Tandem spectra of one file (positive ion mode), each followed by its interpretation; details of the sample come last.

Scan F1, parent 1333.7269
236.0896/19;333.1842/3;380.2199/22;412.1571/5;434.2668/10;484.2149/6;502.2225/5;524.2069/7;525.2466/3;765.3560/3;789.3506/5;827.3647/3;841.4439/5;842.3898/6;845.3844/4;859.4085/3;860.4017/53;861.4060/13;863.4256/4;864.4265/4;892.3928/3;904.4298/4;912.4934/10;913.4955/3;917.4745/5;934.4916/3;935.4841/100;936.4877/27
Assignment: No annotation. Elutes at 9.6 min.

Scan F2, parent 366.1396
60.0447/18 (C2H6NO+);85.0283/4 (C4H5O2+);89.0595/5 (C4H9O2+);91.0389/7 (C3H7O3+);95.0857/6 (C7H11+);96.0443/4;97.0286/14 (C5H5O2+);98.0602/11 (C5H8NO+);107.0856/4;109.1012/4;121.1013/6 (C9H13+);123.0442/5 (C7H7O2+);126.0550/57 (C6H8NO2+);127.0389/6 (C6H7O3+);133.1013/5 (C10H13+);138.0550/61 (C7H8NO2+);144.0658/65 (C6H10NO3+);168.0659/21 (C8H10NO3+);186.0762/100 (C8H12NO4+);187.0787/4;198.1123/13 (C10H16NO3+);204.0869/68 (C8H14NO5+);306.2790/5;325.1409/5;329.2121/6;330.2122/4;347.2215/5;366.1402/24 (C14H24NO10+ precursor)
Assignment: Composition C14H24NO10+; not identified further. Class: Organooxygen compounds. Elutes at 8.1 min.

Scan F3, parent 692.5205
57.0702/27 (C4H9+);67.0544/7 (C5H7+);69.0700/8 (C5H9+);71.0856/27 (C5H11+);81.0699/13 (C6H9+);83.0856/13 (C6H11+);85.1012/20 (C6H13+);95.0855/20 (C7H11+);97.1015/11 (C7H13+);109.1011/13 (C8H13+);111.1167/3;123.1168/8 (C9H15+);184.0729/13 (C5H15NO4P+);239.2370/8 (C16H31O+);282.2791/33 (C18H36NO+);313.2735/7 (C19H37O3+);551.5037/100 (C35H67O4+);552.5083/19
Assignment: Composition C37H75NO8P+; not identified further. Class: Glycerophospholipids. Elutes at 8.8 min.

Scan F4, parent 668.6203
57.0701/4 (C4H9+);60.0446/4;69.0699/2;71.0856/3;81.0700/2;85.1012/2;95.0855/3;184.0739/5;210.1491/4;283.2632/83 (C18H35O2+);284.2664/9;311.2944/100 (C20H39O2+);312.2978/26;650.6374/3;668.6196/33 (C41H82NO5+ precursor)
Assignment: Best ion formula, uncertain: C41H82NO5+. Elutes at 9.1 min.

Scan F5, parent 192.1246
56.0499/5 (C3H6N+);59.0606/7 (C2H7N2+);68.0496/7 (C4H6N+);81.0450/5 (C4H5N2+);83.0605/7 (C4H7N2+);95.0604/7 (C5H7N2+ (loss of C4H7N3));97.0760/7 (C5H9N2+ (loss of C4H5N3));108.0556/6 (C5H6N3+ (loss of C4H8N2));109.0761/17 (C6H9N2+ (loss of C3H5N3));110.0714/26 (C5H8N3+ (loss of C4H6N2));111.0795/13;111.0915/8 (C6H11N2+ (loss of C3H3N3));112.0871/16 (C5H10N3+ (loss of C4H4N2));122.0715/7 (C6H8N3+ (loss of C3H6N2));124.0872/13 (C6H10N3+ (loss of C3H4N2));134.0714/12 (C7H8N3+ (loss of C2H6N2));136.0871/8 (C7H10N3+ (loss of C2H4N2));138.1026/6 (C7H12N3+ (loss of C2H2N2));148.0871/7 (C8H10N3+ (loss of CH4N2));149.0822/43 (C7H9N4+ (loss of C2H5N));150.0864/7;150.1025/24 (C8H12N3+ (loss of CH2N2));151.0979/48 (C7H11N4+ (loss of C2H3N));152.1053/10 (C7H12N4+•);165.1133/6 (C8H13N4+ (loss of HCN));174.0548/6;175.0978/23 (C9H11N4+ (loss of NH3));192.1243/100 (C9H14N5+ precursor)
Assignment: Composition C9H14N5+; not identified further. Elutes at 11.1 min.

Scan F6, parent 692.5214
57.0702/24 (C4H9+);67.0544/7 (C5H7+);69.0701/5 (C5H9+);71.0857/25 (C5H11+);81.0700/14 (C6H9+);83.0856/14 (C6H11+);85.1013/13 (C6H13+);95.0856/21 (C7H11+);97.1011/8 (C7H13+);109.1012/11 (C8H13+);123.1169/6 (C9H15+);184.0735/9 (C5H15NO4P+);239.2369/10 (C16H31O+);282.2792/33 (C18H36NO+);283.2831/2;313.2733/9 (C19H37O3+);551.5039/100 (C35H67O4+);552.5073/25
Assignment: Composition C37H75NO8P+; not identified further. Class: Glycerophospholipids. Elutes at 9.2 min.

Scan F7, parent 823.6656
69.0701/4;69.9188/8;71.0731/4;81.0699/5 (C6H9+);86.0965/91 (C5H12N+);95.0857/4 (C7H11+);126.0547/13 (C6H8NO2+);138.0554/10 (C7H8NO2+);144.0659/10 (C6H10NO3+);146.9819/64 (C2H5NaO4P+);162.9558/16;168.0657/3;184.0735/47;185.0771/3;186.0764/13;204.0863/18;264.2686/27 (C18H34N+);265.2715/3;290.0877/7;600.6079/4 (C41H78NO+);640.4933/4;640.5999/100 (C41H79NNaO2+);641.6046/30;764.4689/5;764.5904/72;765.4754/4;765.5940/22;823.6665/51 (C46H93N2NaO6P+ precursor)
Assignment: Lipid SM 41:1;O2 (C46H93N2O6P, [M+Na]+); chains and positions are not fixed. Elutes at 8.6 min.

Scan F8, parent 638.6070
57.0703/5 (C4H9+);69.0699/2;71.0856/3;81.0697/2;83.0855/2;85.1010/3;95.0855/3;184.0733/2;283.2632/97 (C18H35O2+);284.2666/11;311.2944/100 (C20H39O2+);312.2980/11;638.6079/46 (C40H80NO4+ precursor)
Assignment: Composition C40H80NO4+; not identified further. Elutes at 9.4 min.

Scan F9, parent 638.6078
57.0702/4 (C4H9+);71.0855/4 (C5H11+);95.0855/3;184.0733/9;283.2632/100 (C18H35O2+);284.2664/10;311.2943/94 (C20H39O2+);312.2973/9;638.6077/54 (C40H80NO4+ precursor)
Assignment: Composition C40H80NO4+; not identified further. Elutes at 8.6 min.

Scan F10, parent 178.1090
56.0134/15;56.0498/4;58.0655/10 (C3H8N+);68.0496/5 (C4H6N+);83.0605/5 (C4H7N2+ (loss of C4H5N3));88.0216/15;95.0605/25 (C5H7N2+ (loss of C3H5N3));96.0557/10 (C4H6N3+ (loss of C4H6N2));97.0398/17;97.0762/8 (C5H9N2+ (loss of C3H3N3));109.0762/6 (C6H9N2+ (loss of C2H3N3));110.0714/19 (C5H8N3+ (loss of C3H4N2));111.0917/5 (C6H11N2+ (loss of C2HN3));112.0871/5 (C5H10N3+ (loss of C3H2N2));119.0492/16;120.0557/7 (C6H6N3+ (loss of C2H6N2));121.0761/4 (C7H9N2+ (loss of CH3N3));122.0714/8 (C6H8N3+ (loss of C2H4N2));134.0714/4 (C7H8N3+ (loss of CH4N2));135.0667/5 (C6H7N4+ (loss of C2H5N));136.0871/40 (C7H10N3+ (loss of CH2N2));137.0823/100 (C6H9N4+ (loss of C2H3N));138.0661/7;138.1027/10 (C7H12N3+ (loss of CN2));150.1024/4;161.0821/11 (C8H9N4+ (loss of NH3));162.1024/8;178.1092/31 (C8H12N5+ precursor)
Assignment: Composition C8H12N5+; not identified further. Elutes at 10.9 min.

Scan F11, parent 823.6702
67.0544/2;69.0700/4 (C5H9+);71.0731/9;71.0857/5 (C5H11+);81.0699/8 (C6H9+);83.0855/5 (C6H11+);86.0965/76 (C5H12N+);93.0699/3;95.0857/7 (C7H11+);109.1014/4 (C8H13+);146.9819/62 (C2H5NaO4P+);162.9558/5;184.0734/26;188.0086/5 (C4H8NNaO4P+);220.0371/4;306.2810/2;600.6078/5;640.5999/100 (C41H79NNaO2+);641.6032/26;654.6122/4;764.5922/72 (C43H84NNaO6P+ (loss of C3H9N));765.4753/4;765.5961/20;823.6638/45 (C46H93N2NaO6P+ precursor)
Assignment: Lipid SM 41:1;O2 (C46H93N2O6P, [M+Na]+); chains and positions are not fixed. Elutes at 9.4 min.

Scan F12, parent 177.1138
54.0342/9 (C3H4N+);58.0654/8 (C3H8N+);68.0496/12 (C4H6N+);81.0448/7 (C4H5N2+ (loss of C5H8N2));82.0526/22;83.0604/10 (C4H7N2+ (loss of C5H6N2));88.0217/19;93.0448/7 (C5H5N2+ (loss of C4H8N2));94.0527/9 (C5H6N2+•);95.0604/41 (C5H7N2+ (loss of C4H6N2));96.0557/8 (C4H6N3+ (loss of C5H7N));97.0761/10 (C5H9N2+ (loss of C4H4N2));109.0762/15 (C6H9N2+ (loss of C3H4N2));110.0714/20 (C5H8N3+ (loss of C4H5N));119.0493/12;120.0557/7 (C6H6N3+ (loss of C3H7N));122.0714/15 (C6H8N3+ (loss of C3H5N));134.0714/32 (C7H8N3+ (loss of C2H5N));135.0669/21 (C6H7N4+ (loss of C3H6));135.0793/50 (C7H9N3+•);136.0748/10 (C6H8N4+•);136.0872/73 (C7H10N3+ (loss of C2H3N));137.0825/33 (C6H9N4+ (loss of C3H4));137.0946/12 (C7H11N3+•);150.1027/11 (C8H12N3+ (loss of HCN));160.0869/10 (C9H10N3+ (loss of NH3));161.0821/12 (C8H9N4+ (loss of CH4));177.1137/100 (C9H13N4+ precursor)
Assignment: Best ion formula, uncertain: C9H13N4+. Elutes at 11.4 min.

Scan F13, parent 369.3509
57.0701/9 (C4H9+);67.0544/7 (C5H7+);69.0700/10 (C5H9+);71.0858/10 (C5H11+);81.0699/24 (C6H9+);83.0854/12 (C6H11+);93.0700/7 (C7H9+);95.0855/21 (C7H11+);97.1013/8 (C7H13+);105.0698/6 (C8H9+);107.0854/7 (C8H11+);109.1013/27 (C8H13+);111.1169/6 (C8H15+);119.0853/6 (C9H11+);121.1011/11 (C9H13+);123.1167/14 (C9H15+);133.1012/10 (C10H13+);135.1169/24 (C10H15+);137.1326/7 (C10H17+);147.1168/41 (C11H15+);149.1327/15 (C11H17+);161.1325/35 (C12H17+);175.1481/14 (C13H19+);189.1639/10 (C14H21+);203.1803/9 (C15H23+);215.1792/7 (C16H23+);243.2100/9 (C18H27+);369.3512/100 (C27H45+ precursor)
Assignment: Composition C27H45+; not identified further. Class: Steroids and steroid derivatives. Elutes at 9.6 min.

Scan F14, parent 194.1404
56.0498/17 (C3H6N+);59.0607/24 (C2H7N2+);70.0653/22 (C4H8N+);81.0447/15 (C4H5N2+);83.0604/31 (C4H7N2+);85.0762/25 (C4H9N2+);89.0598/30;95.0604/17 (C5H7N2+ (loss of C4H9N3));96.0808/42 (C6H10N+ (loss of C3H6N4));97.0761/23 (C5H9N2+ (loss of C4H7N3));98.0715/15 (C4H8N3+ (loss of C5H8N2));109.0762/17 (C6H9N2+ (loss of C3H7N3));110.0715/48 (C5H8N3+ (loss of C4H8N2));111.0917/47 (C6H11N2+ (loss of C3H5N3));112.0871/52 (C5H10N3+ (loss of C4H6N2));122.0714/17 (C6H8N3+ (loss of C3H8N2));124.0871/22 (C6H10N3+ (loss of C3H6N2));135.0912/17 (C8H11N2+ (loss of CH5N3));136.0872/85 (C7H10N3+ (loss of C2H6N2));149.0602/17;149.0821/26 (C7H9N4+ (loss of C2H7N));150.1028/29 (C8H12N3+ (loss of CH4N2));151.0975/46 (C7H11N4+ (loss of C2H5N));152.1180/46 (C8H14N3+ (loss of CH2N2));153.1133/55 (C7H13N4+ (loss of C2H3N));176.1182/15;177.1135/70;194.1401/100 (C9H16N5+ precursor)
Assignment: Composition C9H16N5+; not identified further. Elutes at 11.8 min.

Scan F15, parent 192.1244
56.0498/6 (C3H6N+);59.0607/9 (C2H7N2+);68.0496/8 (C4H6N+);81.0448/6 (C4H5N2+);83.0603/11 (C4H7N2+);95.0605/6 (C5H7N2+ (loss of C4H7N3));97.0761/9 (C5H9N2+ (loss of C4H5N3));108.0558/7 (C5H6N3+ (loss of C4H8N2));109.0762/21 (C6H9N2+ (loss of C3H5N3));110.0714/33 (C5H8N3+ (loss of C4H6N2));111.0794/17;111.0916/7 (C6H11N2+ (loss of C3H3N3));112.0872/17 (C5H10N3+ (loss of C4H4N2));122.0713/7 (C6H8N3+ (loss of C3H6N2));124.0872/11 (C6H10N3+ (loss of C3H4N2));134.0714/15 (C7H8N3+ (loss of C2H6N2));136.0871/8 (C7H10N3+ (loss of C2H4N2));138.1027/7 (C7H12N3+ (loss of C2H2N2));148.0869/6 (C8H10N3+ (loss of CH4N2));149.0822/46 (C7H9N4+ (loss of C2H5N));150.0871/7;150.1025/28 (C8H12N3+ (loss of CH2N2));151.0979/57 (C7H11N4+ (loss of C2H3N));152.1051/10 (C7H12N4+•);165.1138/7 (C8H13N4+ (loss of HCN));174.0550/10;175.0979/25 (C9H11N4+ (loss of NH3));192.1243/100 (C9H14N5+ precursor)
Assignment: Composition C9H14N5+; not identified further. Elutes at 10.4 min.

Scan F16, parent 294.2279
57.0702/10 (C4H9+);58.0655/9;59.0495/100 (C3H7O+);67.0545/2;87.0441/26 (C4H7O2+);95.0857/3;101.0599/10 (C5H9O2+);115.1118/22 (C7H15O+);115.9643/3;117.0915/3;151.1117/3;156.9904/2;171.1381/4;173.1537/14 (C10H21O2+);229.9569/2;247.9665/2;258.0847/9;276.0954/2
Assignment: Ion C14H32NO5+, likely [M+NH4]+ of C14H28O5; structure open. Elutes at 9.8 min.

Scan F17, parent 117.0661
55.0546/6;56.0498/8 (C3H6N+ (loss of CH3NO2));57.0451/7 (C2H5N2+ (loss of C2H4O2));57.0703/10;58.0291/12 (C2H4NO+ (loss of C2H5NO));58.0655/24 (C3H8N+ (loss of CHNO2));59.0606/22 (C2H7N2+ (loss of C2H2O2));60.0447/19 (C2H6NO+ (loss of C2H3NO));70.0653/36;71.0605/16 (C3H7N2+ (loss of CH2O2));72.0445/56 (C3H6NO+ (loss of CH3NO));72.0809/74;73.0284/3;73.0398/6 (C2H5N2O+ (loss of C2H4O));73.0762/10 (C3H9N2+ (loss of CO2));73.0843/4;74.0600/6 (C3H8NO+ (loss of HNCO));75.0554/100 (C2H7N2O+ (loss of C2H2O));76.0395/16 (C2H6NO2+ (loss of C2H3N));85.0396/17 (C3H5N2O+ (loss of CH4O));87.0440/3;88.0757/6;98.0963/3;99.0919/4;100.0394/30 (C4H6NO2+ (loss of NH3));100.0757/22;100.1122/10;117.0653/16 (C4H9N2O2+ precursor)
Assignment: Ion C4H9N2O2+, likely [M+H]+ of C4H8N2O2; structure open. Elutes at 10.2 min.
Possible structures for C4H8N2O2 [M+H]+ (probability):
0.11 CC(=O)NNC(C)=O
0.04 N-Acetylglycinamide, CC(=O)NCC(N)=O
0.85 other

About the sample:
Instrument: Q Exactive
Run details: method: C18 reverse phase, positive ESI, Q Exactive; extract: ethyl acetate; run type: standard
Study: Chemical and Genetic Fungal Diversity
MassIVE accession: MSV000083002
